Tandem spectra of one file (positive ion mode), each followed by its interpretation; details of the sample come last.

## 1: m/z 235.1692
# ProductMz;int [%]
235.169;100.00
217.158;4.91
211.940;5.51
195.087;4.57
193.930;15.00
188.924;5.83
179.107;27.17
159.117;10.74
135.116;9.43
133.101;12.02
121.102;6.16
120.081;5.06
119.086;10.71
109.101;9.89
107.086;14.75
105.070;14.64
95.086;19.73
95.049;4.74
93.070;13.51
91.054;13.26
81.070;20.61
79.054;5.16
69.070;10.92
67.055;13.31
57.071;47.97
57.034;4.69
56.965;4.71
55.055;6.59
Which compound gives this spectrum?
Formula C15H22O2 ([M+H]+), rings plus double bonds: 5. No structure assigned. RT 162 s.
Annotated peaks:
- 235.169: C15H23O2+ (precursor)
- 217.158: C15H21O+ loss of H2O
- 179.107: C11H15O2+ loss of C4H8
- 159.117: C12H15+ loss of C3H8O2
- 135.116: C10H15+
- 133.101: C10H13+
- 121.102: C9H13+
- 119.086: C9H11+
- 109.101: C8H13+
- 107.086: C8H11+
- 105.070: C8H9+
- 95.086: C7H11+
- 95.049: C6H7O+
- 93.070: C7H9+
- 91.054: C7H7+
- 81.070: C6H9+
- 79.054: C6H7+
- 69.070: C5H9+
- 67.055: C5H7+
- 57.071: C4H9+
- 57.034: C3H5O+
- 55.055: C4H7+

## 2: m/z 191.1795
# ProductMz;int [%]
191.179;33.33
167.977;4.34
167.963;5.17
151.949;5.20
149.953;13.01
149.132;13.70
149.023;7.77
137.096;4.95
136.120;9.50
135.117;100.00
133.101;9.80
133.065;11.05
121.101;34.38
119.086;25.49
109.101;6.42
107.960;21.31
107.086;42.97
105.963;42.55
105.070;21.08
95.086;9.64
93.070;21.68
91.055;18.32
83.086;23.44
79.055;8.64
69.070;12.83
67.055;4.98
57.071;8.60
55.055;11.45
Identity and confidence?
The ion is C14H23+. May be an in-source fragment. Estimated probability 1.00. RT 173 s.
Annotated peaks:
- 191.179: C14H23+ (precursor)
- 149.132: C11H17+ loss of C3H6
- 135.117: C10H15+ loss of C4H8
- 133.101: C10H13+ loss of C4H10
- 121.101: C9H13+ loss of C5H10
- 119.086: C9H11+ loss of C5H12
- 109.101: C8H13+ loss of C6H10
- 107.086: C8H11+ loss of C6H12
- 105.070: C8H9+ loss of C6H14
- 95.086: C7H11+ loss of C7H12
- 93.070: C7H9+ loss of C7H14
- 91.055: C7H7+
- 83.086: C6H11+
- 79.055: C6H7+
- 69.070: C5H9+
- 67.055: C5H7+
- 57.071: C4H9+
- 55.055: C4H7+

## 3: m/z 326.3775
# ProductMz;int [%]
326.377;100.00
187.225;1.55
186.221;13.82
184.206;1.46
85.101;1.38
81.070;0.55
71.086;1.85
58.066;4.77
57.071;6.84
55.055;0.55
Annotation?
Didecyl-dimethylammonium, CCCCCCCCCC[N+](C)(C)CCCCCCCCCC or a close isomer (C22H48N, [M]+). Estimated probability 0.97. RT 184 s.
Possible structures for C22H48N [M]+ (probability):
- Didecyl-dimethylammonium, CCCCCCCCCC[N+](C)(C)CCCCCCCCCC 0.97
- not listed 0.03
Annotated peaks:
- 326.377: C22H48N+ (precursor)
- 186.221: C12H28N+
- 184.206: C12H26N+
- 85.101: C6H13+
- 71.086: C5H11+
- 58.066: C3H8N+
- 57.071: C4H9+

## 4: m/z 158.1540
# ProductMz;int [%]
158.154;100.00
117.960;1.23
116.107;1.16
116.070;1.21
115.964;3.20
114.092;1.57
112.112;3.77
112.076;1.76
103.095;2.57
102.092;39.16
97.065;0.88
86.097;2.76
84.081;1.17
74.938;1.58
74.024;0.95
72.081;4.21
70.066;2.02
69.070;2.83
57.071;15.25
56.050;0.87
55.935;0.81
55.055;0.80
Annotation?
C9H20NO+; most likely C9H19NO as [M+H]+. No structure assigned. Estimated probability 0.95. RT 164 s.
Possible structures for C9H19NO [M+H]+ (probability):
- N,N-dibutylformamide, CCCCN(C=O)CCCC 0.12
- N-(2-methylpropyl)pentanamide, CCCCC(=O)NCC(C)C 0.04
- not listed 0.84
Annotated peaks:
- 158.154: C9H20NO+ (precursor)
- 114.092: C6H12NO+ loss of C3H8
- 112.112: C7H14N+ loss of C2H6O
- 102.092: C5H12NO+ loss of C4H8
- 86.097: C5H12N+ loss of C4H8O
- 72.081: C4H10N+ loss of C5H10O
- 70.066: C4H8N+ loss of C5H12O
- 69.070: C5H9+ loss of C4H11NO
- 57.071: C4H9+

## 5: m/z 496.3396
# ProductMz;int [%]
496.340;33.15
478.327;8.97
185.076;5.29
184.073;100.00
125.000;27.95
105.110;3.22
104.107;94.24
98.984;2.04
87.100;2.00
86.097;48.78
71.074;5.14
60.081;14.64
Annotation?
[M+H]+ of LPC 16:0, C24H50NO7P (rule-based lipid annotation). RT 176 s.
Annotated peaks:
- 496.340: C24H51NO7P+ (precursor)
- 184.073: C5H15NO4P+
- 125.000: C2H6O4P+
- 104.107: C5H14NO+
- 86.097: C5H12N+
- 60.081: C3H10N+

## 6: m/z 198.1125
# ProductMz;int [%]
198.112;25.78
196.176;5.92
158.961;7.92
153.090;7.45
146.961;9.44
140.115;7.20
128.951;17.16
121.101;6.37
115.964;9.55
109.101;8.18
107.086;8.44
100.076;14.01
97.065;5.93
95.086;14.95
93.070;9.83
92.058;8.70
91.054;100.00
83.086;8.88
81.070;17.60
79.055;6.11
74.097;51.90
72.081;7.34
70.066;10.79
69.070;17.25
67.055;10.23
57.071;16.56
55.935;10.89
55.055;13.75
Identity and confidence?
The ion is C10H16NO3+. Estimated probability 0.95. RT 180 s.
Annotated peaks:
- 198.112: C10H16NO3+ (precursor)
- 153.090: C9H13O2+ loss of CH3NO
- 121.101: C9H13+ loss of CH3NO3
- 109.101: C8H13+ loss of C2H3NO3
- 107.086: C8H11+ loss of C2H5NO3
- 97.065: C6H9O+
- 95.086: C7H11+
- 93.070: C7H9+
- 91.054: C7H7+
- 83.086: C6H11+
- 81.070: C6H9+
- 79.055: C6H7+
- 69.070: C5H9+
- 67.055: C5H7+
- 57.071: C4H9+
- 55.055: C4H7+

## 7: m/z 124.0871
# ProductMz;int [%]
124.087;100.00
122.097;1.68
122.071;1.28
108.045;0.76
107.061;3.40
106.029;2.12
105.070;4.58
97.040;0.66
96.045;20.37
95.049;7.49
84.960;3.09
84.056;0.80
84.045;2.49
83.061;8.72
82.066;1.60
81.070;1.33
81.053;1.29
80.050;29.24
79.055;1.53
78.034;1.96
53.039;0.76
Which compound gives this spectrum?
The ion is C6H10N3+. May be an in-source fragment. Estimated probability 1.00. RT 172 s.
Annotated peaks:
- 124.087: C6H10N3+ (precursor)
- 107.061: C6H7N2+ loss of NH3
- 83.061: C4H7N2+ loss of C2H3N
- 82.066: C5H8N+ loss of CH2N2
- 80.050: C5H6N+ loss of CH4N2
- 78.034: C5H4N+ loss of CH6N2

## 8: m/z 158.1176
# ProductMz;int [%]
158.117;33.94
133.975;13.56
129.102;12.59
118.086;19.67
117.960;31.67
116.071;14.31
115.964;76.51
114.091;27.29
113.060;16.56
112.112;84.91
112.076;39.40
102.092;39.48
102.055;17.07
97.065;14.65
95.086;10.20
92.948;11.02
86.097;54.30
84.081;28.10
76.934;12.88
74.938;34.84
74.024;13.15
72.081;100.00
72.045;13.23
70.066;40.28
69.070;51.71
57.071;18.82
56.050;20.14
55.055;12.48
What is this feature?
C8H16NO2+; most likely C8H15NO2 as [M+H]+. No structure assigned. Estimated probability 0.93. RT 174 s.
Annotated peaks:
- 158.117: C8H16NO2+ (precursor)
- 118.086: C5H12NO2+ loss of C3H4
- 116.071: C5H10NO2+ loss of C3H6
- 114.091: C6H12NO+ loss of C2H4O
- 113.060: C6H9O2+ loss of C2H7N
- 112.112: C7H14N+ loss of CH2O2
- 112.076: C6H10NO+ loss of C2H6O
- 102.092: C5H12NO+ loss of C3H4O
- 102.055: C4H8NO2+ loss of C4H8
- 97.065: C6H9O+ loss of C2H7NO
- 95.086: C7H11+ loss of CH5NO2
- 86.097: C5H12N+ loss of C3H4O2
- 84.081: C5H10N+ loss of C3H6O2
- 74.024: C2H4NO2+ loss of C6H12
- 72.081: C4H10N+ loss of C4H6O2
- 72.045: C3H6NO+ loss of C5H10O
- 70.066: C4H8N+ loss of C4H8O2
- 69.070: C5H9+ loss of C3H7NO2
- 57.071: C4H9+
- 56.050: C3H6N+
- 55.055: C4H7+

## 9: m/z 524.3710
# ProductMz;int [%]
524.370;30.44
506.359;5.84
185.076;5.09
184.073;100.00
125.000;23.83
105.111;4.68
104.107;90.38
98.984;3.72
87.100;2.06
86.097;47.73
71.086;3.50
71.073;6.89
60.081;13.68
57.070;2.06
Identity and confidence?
Level 3: LPC 18:0 | C26H54NO7P | [M+H]+. The spectrum gives chain length, not branching or attachment site. RT 183 s.
Annotated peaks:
- 524.370: C26H55NO7P+ (precursor)
- 506.359: C26H53NO6P+ loss of H2O
- 184.073: C5H15NO4P+
- 125.000: C2H6O4P+
- 104.107: C5H14NO+
- 86.097: C5H12N+
- 60.081: C3H10N+

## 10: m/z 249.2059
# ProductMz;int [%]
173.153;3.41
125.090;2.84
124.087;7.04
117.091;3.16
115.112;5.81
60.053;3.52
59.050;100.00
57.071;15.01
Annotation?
C13H29O4+; most likely C13H28O4 as [M+H]+. No structure assigned. Estimated probability 0.99. RT 165 s.
Possible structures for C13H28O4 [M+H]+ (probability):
- Tri(propylene glycol) butyl ether, CCCCOCC(C)OCC(C)OCC(C)O 0.11
- 2-[2-(2-butoxypropoxy)propoxy]propan-1-ol, CCCCOC(C)COC(C)COC(C)CO 0.04
- 3-[3-(3-butoxypropoxy)propoxy]propan-1-ol, CCCCOCCCOCCCOCCCO 0.03
- not listed 0.82
Annotated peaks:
- 115.112: C7H15O+
- 59.050: C3H7O+
- 57.071: C4H9+

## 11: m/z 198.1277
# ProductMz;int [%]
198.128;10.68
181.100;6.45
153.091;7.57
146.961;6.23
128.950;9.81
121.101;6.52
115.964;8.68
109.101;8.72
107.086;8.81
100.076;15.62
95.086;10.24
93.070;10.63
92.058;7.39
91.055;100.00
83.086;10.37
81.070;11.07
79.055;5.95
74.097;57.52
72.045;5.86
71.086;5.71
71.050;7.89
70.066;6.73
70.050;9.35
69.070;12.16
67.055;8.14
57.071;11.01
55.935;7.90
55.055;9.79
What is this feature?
The ion is C14H16N+. Estimated probability 1.00. RT 187 s.
Annotated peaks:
- 198.128: C14H16N+ (precursor)
- 181.100: C14H13+ loss of NH3
- 121.101: C9H13+ loss of C5H3N
- 109.101: C8H13+ loss of C6H3N
- 107.086: C8H11+ loss of C6H5N
- 95.086: C7H11+
- 93.070: C7H9+
- 91.055: C7H7+
- 83.086: C6H11+
- 81.070: C6H9+
- 79.055: C6H7+
- 71.086: C5H11+
- 70.066: C4H8N+
- 69.070: C5H9+
- 67.055: C5H7+
- 57.071: C4H9+
- 55.055: C4H7+

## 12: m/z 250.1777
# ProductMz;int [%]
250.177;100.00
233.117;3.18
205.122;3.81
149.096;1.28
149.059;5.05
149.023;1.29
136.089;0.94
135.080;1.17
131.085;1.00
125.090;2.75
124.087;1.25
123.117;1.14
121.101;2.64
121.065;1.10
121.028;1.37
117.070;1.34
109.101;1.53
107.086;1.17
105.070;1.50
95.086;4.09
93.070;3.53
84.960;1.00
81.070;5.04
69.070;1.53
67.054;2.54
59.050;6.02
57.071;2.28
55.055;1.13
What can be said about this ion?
The ion is C13H25NNaO2+. Another ion of the same compound would help confirm this. Estimated probability 0.97. RT 160 s.
Annotated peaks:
- 250.177: C13H25NNaO2+ (precursor)
- 149.096: C10H13O+
- 136.089: C9H12O+•
- 135.080: C9H11O+
- 131.085: C10H11+
- 123.117: C9H15+
- 121.101: C9H13+
- 121.065: C8H9O+
- 117.070: C9H9+
- 109.101: C8H13+
- 107.086: C8H11+
- 105.070: C8H9+
- 95.086: C7H11+
- 93.070: C7H9+
- 81.070: C6H9+
- 69.070: C5H9+
- 67.054: C5H7+
- 59.050: C3H7O+
- 57.071: C4H9+
- 55.055: C4H7+

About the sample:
MS platform: Q Exactive Plus
Method: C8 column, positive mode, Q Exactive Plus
Run type: pooled QC
Data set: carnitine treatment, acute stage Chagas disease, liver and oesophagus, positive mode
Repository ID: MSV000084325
